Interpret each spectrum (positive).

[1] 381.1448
108.0435 34 C6H6NO+
128.0567 47
129.0677 28
130.0646 47 C9H8N+
132.0434 79 C8H6NO+
134.0587 36 C8H8NO+
144.0790 30
154.0637 100 C11H8N+
155.0709 58 C8H11O3+
168.0790 51
Interpretation: Level 2: Grandilodine C | C21H20N2O5 | [M+H]+ | COC(=O)N1c2ccccc2C23CCN4C(=O)C=CC45CCC12C(C5)C(=O)O3. Compound class: Organoheterocyclic compounds > Indoles and derivatives.

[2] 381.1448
115.0525 48
127.0527 43 C10H7+
128.0580 81
130.0643 42 C9H8N+
132.0435 39 C8H6NO+
154.0638 100 C11H8N+
155.0703 34 C8H11O3+
167.0713 52 C9H11O3+
168.0789 46
204.0785 30
Interpretation: [M+H]+, C21H20N2O5, COC(=O)N1c2ccccc2C23CCN4C(=O)C=CC45CCC12C(C5)C(=O)O3, Grandilodine C [level 2]. Class: Indoles and derivatives.

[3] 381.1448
122.0587 17 C7H8NO+
132.0436 33 C8H6NO+
134.0587 33 C8H8NO+
154.0640 20 C11H8N+
158.0593 16 C10H8NO+
210.0898 16 C14H12NO+
214.0851 100 C13H12NO2+
215.0881 21
305.1273 71 C19H17N2O2+ loss of C2H4O3
306.1305 21
Interpretation: [M+H]+ of Grandilodine C (C21H20N2O5); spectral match. C1CC23C=CC(=O)N2CCC24OC(=O)C(C3)C12N(C(=O)OC)c1ccccc14. Class: Organoheterocyclic compounds / Indoles and derivatives.

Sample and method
Method: LC-ESI-QTOF positive mode, C18, MS/MS 30/50/70 eV
Material: pure compound standard: Grandilodine%20C
Run type: standard
Extract: methanol
Data set: MetaboLights MTBLS142 - GNPS Collected tandem mass spectrometry data on monoterpene indole alkaloids from natural product chemistry research
Keywords: GNPS Metabolomics MetaboLights
Repository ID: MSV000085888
